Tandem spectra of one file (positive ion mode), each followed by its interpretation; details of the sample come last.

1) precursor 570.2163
strong (>30%): 105.0335 [C7H5O+] 107.0491 [C7H7O+]
medium (5-30%): 106.0368 123.0440 [C7H7O2+] 127.0389 [C6H7O3+] 249.0754 [C13H13O5+] 267.0859 [C13H15O6+]
weak (<5%): 69.0338 [C4H5O+] 70.0654 85.0285 86.0965 108.0525 147.0440 231.0651 [C13H11O4+] 268.0891
Interpretation: C26H36NO13+; most likely C26H32O13 as [M+NH4]+. No structure assigned. Likely class: Organooxygen compounds. Estimated probability 0.99. Retention time: 159 s.

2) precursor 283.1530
strong (>30%): 121.0284 [C7H5O2+]
medium (5-30%): 67.0546 [C5H7+] 79.0544 [C6H7+] 81.0336 [C5H5O+] 81.0700 [C6H9+] 85.0285 [C4H5O2+] 93.0699 [C7H9+] 95.0491 [C6H7O+] 105.0335 [C7H5O+] 107.0491 [C7H7O+] 121.1011 [C9H13+] 122.0317 135.1167 [C10H15+] 139.0388 [C7H7O3+] 145.1011 [C11H13+] 163.1117 [C11H15O+] 173.0960 [C12H13O+] 191.1065 [C12H15O2+] 261.0414 283.1532 [C15H23O5+ precursor]
weak (<5%): 97.0648 [C6H9O+] 265.1429 [C15H21O4+]
Interpretation: The ion is C15H23O5+. Estimated probability 0.99. Retention time: 162 s.

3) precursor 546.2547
strong (>30%): 71.0494 [C4H7O+] 85.0285 [C4H5O2+] 97.0284 [C5H5O2+] 105.0335 [C7H5O+] 127.0389 [C6H7O3+] 129.0545 [C6H9O3+] 145.0495 [C6H9O4+] 267.0860 [C13H15O6+]
medium (5-30%): 57.0340 [C3H5O+] 69.0338 [C4H5O+] 83.0492 [C5H7O+] 86.0318 99.0440 [C5H7O2+] 106.0368 109.0283 [C6H5O2+] 111.0440 [C6H7O2+] 123.0440 [C7H7O2+] 140.0681 147.0650 [C6H11O4+] 249.0754 [C13H13O5+] 268.0891 357.1217
Interpretation: C25H40NO12+; most likely C25H36O12 as [M+NH4]+. No structure assigned. Estimated probability 0.93. Retention time: 163 s.

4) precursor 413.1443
strong (>30%): 71.0494 [C4H7O+] 85.0285 [C4H5O2+] 97.0284 [C5H5O2+] 105.0335 [C7H5O+] 145.0495 [C6H9O4+]
medium (5-30%): 57.0340 [C3H5O+] 69.0338 [C4H5O+] 75.0443 [C3H7O2+] 81.0336 [C5H5O+] 83.0493 [C5H7O+] 99.0440 [C5H7O2+] 106.0368 109.0285 [C6H5O2+] 111.0440 [C6H7O2+] 123.0440 [C7H7O2+] 127.0389 [C6H7O3+] 129.0545 [C6H9O3+] 177.0546 [C10H9O3+] 249.0760 [C13H13O5+] 267.0862 [C13H15O6+]
weak (<5%): 156.0768 182.1176
Interpretation: The ion is C19H25O10+. Estimated probability 0.96. Retention time: 163 s.

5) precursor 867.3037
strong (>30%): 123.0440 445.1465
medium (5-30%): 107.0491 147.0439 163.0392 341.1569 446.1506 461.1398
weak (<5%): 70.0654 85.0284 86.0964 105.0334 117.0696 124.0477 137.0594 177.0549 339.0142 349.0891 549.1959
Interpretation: Unknown. Retention time: 164 s.

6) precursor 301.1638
strong (>30%): 111.0440 [C6H7O2+] 121.1011 [C9H13+] 135.1167 [C10H15+] 153.1273 [C10H17O+] 163.1117 [C11H15O+] 181.1222 [C11H17O2+] 191.1065 [C12H15O2+] 227.1278 [C12H19O4+] 301.1636 [C15H25O6+ precursor]
medium (5-30%): 57.0340 [C3H5O+] 67.0546 [C5H7+] 83.0492 [C5H7O+] 93.0699 [C7H9+] 109.1012 [C8H13+] 111.0804 [C7H11O+] 145.1011 [C11H13+] 149.0960 [C10H13O+] 173.0961 [C12H13O+] 209.1171 [C12H17O3+] 228.1312 269.0804 283.1529 [C15H23O5+]
Interpretation: Tentative composition C15H25O6+. Estimated probability 0.88. Retention time: 166 s.

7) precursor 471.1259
strong (>30%): 147.0440 [C9H7O2+] 471.1261 [C22H24NaO10+ precursor]
medium (5-30%): 148.0473 177.0546 [C10H9O3+] 185.0420 [C6H10NaO5+] 309.0721 [C16H14NaO5+] 309.0981 [C15H17O7+] 351.0688 [C14H16NaO9+]
weak (<5%): 85.0285 86.0965 97.0284 [C5H5O2+] 123.0438 163.0390 [C9H7O3+] 165.0545 178.0581 189.0157 [C8H6NaO4+] 245.0688 283.0852 310.0688 310.1006 339.1069 352.0712
Interpretation: C22H24NaO10+; most likely C22H24O10 as [M+Na]+. No structure assigned. Estimated probability 0.97. Retention time: 167 s.
Chance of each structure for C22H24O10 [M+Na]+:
Sakuranin, COc1cc2c(c(OC3OC(CO)C(O)C(O)C3O)c1)C(=O)CC(c1ccc(O)cc1)O2, p=30%
COc1cc(O)c(C(=O)C=Cc2ccc(O)cc2)c(OC2OC(CO)C(O)C(O)C2O)c1, p=7%
COc1cc(OC2OC(CO)C(O)C(O)C2O)cc(O)c1C(=O)C=Cc1ccc(O)cc1, p=6%
none of these, p=57%

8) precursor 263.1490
strong (>30%): 71.0494 [C4H7O+] 85.0285 [C4H5O2+] 109.1012 [C8H13+] 129.0545 [C6H9O3+] 229.1434
medium (5-30%): 57.0340 [C3H5O+] 67.0546 [C5H7+] 75.0443 [C3H7O2+] 81.0700 [C6H9+] 91.0542 [C7H7+] 147.0440 [C9H7O2+] 147.0645 [C6H11O4+] 155.1066 [C9H15O2+] 173.1172 [C9H17O3+] 245.1381 [C12H21O5+]
weak (<5%): 83.0493 [C5H7O+] 86.0318 99.0804 [C6H11O+] 119.0855 137.0960 165.0545 [C9H9O3+] 209.1172 [C12H17O3+]
Interpretation: C12H23O6+; most likely C12H22O6 as [M+H]+. No structure assigned. Estimated probability 0.89. Retention time: 169 s.
Chance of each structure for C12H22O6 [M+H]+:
CC1OC(OC2CCCCC2O)C(O)C(O)C1O, p=27%
2-(4-hydroxycyclohexyl)oxy-6-methyloxane-3,4,5-triol, CC1OC(OC2CCC(O)CC2)C(O)C(O)C1O, p=6%
none of these, p=67%

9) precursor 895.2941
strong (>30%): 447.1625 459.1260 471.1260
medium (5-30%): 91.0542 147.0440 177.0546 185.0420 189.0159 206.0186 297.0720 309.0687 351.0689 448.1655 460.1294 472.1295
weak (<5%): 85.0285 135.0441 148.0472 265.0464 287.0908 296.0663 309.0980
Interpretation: Unknown. Retention time: 169 s.

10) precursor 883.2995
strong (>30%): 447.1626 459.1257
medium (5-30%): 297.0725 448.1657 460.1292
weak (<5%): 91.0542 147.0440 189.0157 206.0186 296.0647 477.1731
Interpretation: Unknown. Retention time: 171 s.

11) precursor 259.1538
strong (>30%): 69.0702 [C5H9+] 81.0700 [C6H9+] 91.0542 [C7H7+] 121.1011 [C9H13+] 139.1116 [C9H15O+] 203.1276 [C10H19O4+] 259.1536 [C13H23O5+ precursor]
medium (5-30%): 57.0340 [C3H5O+] 67.0546 [C5H7+] 79.0544 [C6H7+] 83.0493 [C5H7O+] 93.0699 [C7H9+] 95.0855 [C7H11+] 97.0648 [C6H9O+] 97.1011 [C7H13+] 111.1168 [C8H15+] 140.1149 147.0439 149.0961 [C10H13O+] 185.1170 [C10H17O3+] 204.1310 225.1124 [C12H17O4+]
Interpretation: Tentative composition C13H23O5+. Estimated probability 0.88. Retention time: 174 s.
Chance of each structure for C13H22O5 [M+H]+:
10-(oxiran-2-ylmethoxy)-10-oxodecanoic acid, O=C(O)CCCCCCCCC(=O)OCC1CO1, p=25%
none of these, p=75%

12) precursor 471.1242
strong (>30%): 147.0440 [C9H7O2+] 177.0547 [C10H9O3+]
medium (5-30%): 107.0491 [C7H7O+] 129.0311 [C7H6NaO+] 145.0284 [C9H5O2+] 339.1075 [C16H19O8+] 471.1262 [C22H24NaO10+ precursor]
weak (<5%): 86.0965 97.0284 135.0440 148.0474 185.0417 [C6H10NaO5+] 195.0654 [C10H11O4+] 203.0314 [C9H8NaO4+] 321.0963
Interpretation: Formula C22H24O10, ion [M+Na]+. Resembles 2-(beta-D-Glucopyranosyloxy)benzyl (2E)-3-(3,4-dihydroxyphenyl)acrylate (O=C(C=Cc1ccc(O)c(O)c1)OCc1ccccc1OC1OC(CO)C(O)C(O)C1O) but not peak for peak; possibly an isomer. Compound class: Organic oxygen compounds > Organooxygen compounds. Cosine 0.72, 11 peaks. Retention time: 179 s.

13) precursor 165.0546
strong (>30%): 147.0439 [C9H7O2+ coumaroyl acylium]
medium (5-30%): 119.0491 [C8H7O+] 148.0472
weak (<5%): 91.0542 [C7H7+ benzyl/tropylium] 165.0546 [C9H9O3+ precursor]
Interpretation: C9H8O3, seen as [M+H]+. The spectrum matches p-coumaric acid, O=C(O)C=Cc1ccc(O)cc1 (MSI level 2). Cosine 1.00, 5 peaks. Retention time: 180 s.

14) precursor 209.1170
strong (>30%): 83.0493 [C5H7O+] 84.9598 93.0699 [C7H9+] 111.0441 [C6H7O2+] 111.0804 [C7H11O+] 135.1168 [C10H15+] 145.1011 [C11H13+] 149.0598 [C9H9O2+] 153.1274 [C10H17O+] 163.1118 [C11H15O+]
medium (5-30%): 55.0184 [C3H3O+] 67.0546 [C5H7+] 79.0544 [C6H7+] 81.0700 [C6H9+] 107.0855 [C8H11+] 121.0648 [C8H9O+] 121.1011 [C9H13+] 143.9968 177.0547 181.1222 [C11H17O2+] 191.1066 [C12H15O2+] 209.1171 [C12H17O3+ precursor]
Interpretation: The ion is C12H17O3+. Possibly formed in the source. Estimated probability 1.00. Retention time: 180 s.

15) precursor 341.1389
strong (>30%): 137.0597 [C8H9O2+]
medium (5-30%): 138.0631 161.0598 [C10H9O2+] 175.0753 [C11H11O2+] 177.0546 [C10H9O3+] 178.0580 187.0753 [C12H11O2+] 199.0752 [C13H11O2+] 219.0807 [C16H11O+] 247.0752 [C17H11O2+] 251.1065 [C17H15O2+] 279.1010 [C18H15O3+] 291.1010 [C19H15O3+] 311.1269 [C19H19O4+]
weak (<5%): 105.0699 111.0804 133.0648 176.0787 191.0854 252.1097 280.1060 292.1076
Interpretation: The ion is C20H21O5+. Estimated probability 1.00. Retention time: 182 s.
Chance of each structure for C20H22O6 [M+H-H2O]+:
Dehydrodiconiferyl alcohol, COc1cc(C2Oc3c(OC)cc(C=CCO)cc3C2CO)ccc1O, p=9%
COc1cc(C2Oc3cc(C=CCO)cc(OC)c3C2CO)ccc1O, p=3%
none of these, p=88%

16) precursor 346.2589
strong (>30%): 60.0449 130.1226
medium (5-30%): 95.0855 [C7H11+] 99.0804 [C6H11O+] 131.1261 137.0597 [C8H9O2+] 139.1116 [C9H15O+] 142.1227 154.1226 [C9H16NO+] 160.1331 [C8H18NO2+] 173.1174 [C9H17O3+] 184.1331 [C10H18NO2+] 196.1331 202.1437 [C10H20NO3+] 211.1328 293.2094 310.2364 [C18H32NO3+] 328.2480 [C18H34NO4+] 346.2590 [C18H36NO5+ precursor]
weak (<5%): 81.0700 [C6H9+] 125.0961 [C8H13O+] 329.2517
Interpretation: Tentative composition C18H36NO5+. Another ion of the same compound would help confirm this. Estimated probability 0.78. Retention time: 184 s.

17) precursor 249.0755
strong (>30%): 105.0335 [C7H5O+]
medium (5-30%): 69.0338 [C4H5O+] 106.0368 127.0389 [C6H7O3+] 249.0755 [C13H13O5+ precursor]
weak (<5%): 97.0284
Interpretation: The ion is C13H13O5+. Estimated probability 1.00. Retention time: 184 s.
Chance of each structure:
O=C(OC1C2OCC(O2)C2OC21)c1ccccc1 as [M+H]+, p=17%
O=C(OC1COC2C(=O)COC12)c1ccccc1 as [M+H]+, p=14%
O=C(OC1C(O)C2COC(O2)C1O)c1ccccc1 as [M+H-H2O]+, p=5%
O=C(OC1C2COC(O2)C2OC12)c1ccccc1 as [M+H]+ (in silico), p=3%
none of these, p=61%

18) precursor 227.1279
strong (>30%): 97.1012 [C7H13+] 125.0961 [C8H13O+] 227.1279 [C12H19O4+ precursor]
medium (5-30%): 55.0547 [C4H7+] 67.0546 [C5H7+] 79.0544 [C6H7+] 81.0701 [C6H9+] 83.0856 [C6H11+] 93.0700 [C7H9+] 107.0855 [C8H11+] 109.1012 [C8H13+] 135.0802 [C9H11O+] 151.0391 167.0704 [C9H11O3+] 171.1015 [C9H15O3+] 189.1121 [C9H17O4+]
weak (<5%): 107.0491 [C7H7O+] 117.0700 [C9H9+] 126.0994 153.0909 [C9H13O2+] 163.1117 [C11H15O+] 190.1155
Interpretation: The ion is C12H19O4+. Estimated probability 1.00. Retention time: 190 s.

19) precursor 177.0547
strong (>30%): 105.0698 [C8H9+] 131.0490 [C9H7O+] 133.0646 [C9H9O+] 149.0596 [C9H9O2+] 159.0440 [C10H7O2+] 177.0545 [C10H9O3+ precursor]
medium (5-30%): 58.0656 103.0541 107.0490 [C7H7O+] 119.0490 121.0647 [C8H9O+] 132.0519 134.0679 145.0282 160.0473 175.0389
weak (<5%): 55.0183 [C3H3O+] 79.0544 [C6H7+] 91.0541 [C7H7+] 106.0732 117.0334 150.0630
Interpretation: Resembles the [M+H]+ spectrum of 6-Methylcoumarin (Cc1ccc2oc(=O)ccc2c1, m/z 161.0597); the precursor differs by +O. (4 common, 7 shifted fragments) That gives C10H8O3 ([M+H]+). The scaffold is a hypothesis. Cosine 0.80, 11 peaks. Retention time: 192 s.

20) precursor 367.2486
strong (>30%): 67.0545 [C5H7+] 81.0700 [C6H9+] 93.0699 [C7H9+] 95.0855 [C7H11+] 97.1011 [C7H13+] 107.0855 [C8H11+] 109.1012 [C8H13+] 125.0960 [C8H13O+] 133.1011 [C10H13+] 140.0681 145.1009 [C11H13+] 275.1997 [C18H27O2+] 367.2491 [C21H35O5+ precursor]
medium (5-30%): 79.0544 [C6H7+] 83.0856 [C6H11+] 119.0855 [C9H11+] 121.1011 [C9H13+] 149.0960 [C10H13O+] 159.1169 [C12H15+] 163.1116 [C11H15O+] 189.1120 [C9H17O4+] 349.2384 [C21H33O4+]
Interpretation: The ion is C21H35O5+. Estimated probability 1.00. Retention time: 201 s.

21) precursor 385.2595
strong (>30%): 67.0546 [C5H7+] 79.0544 [C6H7+] 81.0700 [C6H9+] 83.0857 [C6H11+] 91.0542 [C7H7+] 93.0699 [C7H9+] 95.0855 [C7H11+] 97.1012 [C7H13+] 105.0699 [C8H9+] 107.0855 [C8H11+] 109.1011 [C8H13+] 111.0804 [C7H11O+] 119.0854 [C9H11+] 121.1011 [C9H13+] 125.0961 [C8H13O+] 133.1010 [C10H13+] 147.1167 [C11H15+] 149.0962 [C10H13O+] 163.1118 [C11H15O+] 275.2003 [C18H27O2+] 293.2101 [C18H29O3+] 367.2483 [C21H35O5+]
Interpretation: The ion is C21H37O6+. Estimated probability 0.99. Retention time: 202 s.

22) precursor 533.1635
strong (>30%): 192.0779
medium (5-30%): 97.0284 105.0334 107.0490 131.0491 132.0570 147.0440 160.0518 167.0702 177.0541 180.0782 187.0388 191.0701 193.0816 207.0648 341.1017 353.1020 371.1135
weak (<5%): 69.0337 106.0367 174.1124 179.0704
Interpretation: No confident match or formula. Retention time: 204 s.

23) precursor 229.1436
strong (>30%): 109.1012 [C8H13+] 147.1168 [C11H15+] 165.1274 [C11H17O+] 229.1433 [C12H21O4+ precursor]
medium (5-30%): 67.0546 [C5H7+] 81.0700 [C6H9+] 86.0601 91.0542 [C7H7+] 97.0648 [C6H9O+] 105.0699 [C8H9+] 107.0491 107.0854 [C8H11+] 119.0855 [C9H11+] 121.1012 [C9H13+] 123.1167 [C9H15+] 148.1201 157.1012 [C12H13+] 173.1172 175.1117 [C12H15O+] 193.1222 [C12H17O2+] 210.1488 211.1326
Interpretation: C12H20O4, [M+H]+: FA 12:2;O2 or an isomer (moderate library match). Compound class: fatty acid. Retention time: 207 s.

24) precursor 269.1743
strong (>30%): 67.0546 [C5H7+] 81.0700 [C6H9+] 93.0699 [C7H9+] 107.0855 [C8H11+] 149.1325 [C11H17+] 159.1169 [C12H15+] 269.1743 [C15H25O4+ precursor]
medium (5-30%): 57.0340 [C3H5O+] 69.0702 [C5H9+] 79.0544 [C6H7+] 83.0856 [C6H11+] 91.0542 [C7H7+] 95.0855 [C7H11+] 97.0648 [C6H9O+] 105.0335 [C7H5O+] 106.0368 117.0698 [C9H9+] 121.1011 [C9H13+] 133.1011 [C10H13+] 135.1167 [C10H15+] 177.1274 [C12H17O+] 195.1378 [C12H19O2+]
Interpretation: The ion is C15H25O4+. Estimated probability 1.00. Retention time: 210 s.

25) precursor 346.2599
strong (>30%): 71.0858 [C5H11+] 81.0700 [C6H9+] 93.0699 [C7H9+] 95.0855 [C7H11+] 99.0804 [C6H11O+] 107.0855 [C8H11+] 119.0855 [C9H11+] 123.0803 [C8H11O+] 125.0961 [C8H13O+] 133.1011 [C10H13+] 135.0804 [C9H11O+] 137.0597 [C8H9O2+] 151.0754 [C9H11O2+] 153.0910 [C9H13O2+] 171.1017 [C9H15O3+] 273.1846 275.2001 [C18H27O2+] 293.2103 [C18H29O3+]
medium (5-30%): 67.0546 [C5H7+] 79.0544 [C6H7+] 121.1011 [C9H13+] 131.0854 [C10H11+]
Interpretation: C18H36NO5+; most likely C18H32O5 as [M+NH4]+. No structure assigned. Estimated probability 0.95. Retention time: 211 s.

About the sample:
Species: Mus musculus
Instrument: Q Exactive
Method: C18 UHPLC, Q Exactive, positive mode
Material: feces
Strain: C57BL/6N
Data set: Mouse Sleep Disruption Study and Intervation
Tags: Sleep Disruption
MassIVE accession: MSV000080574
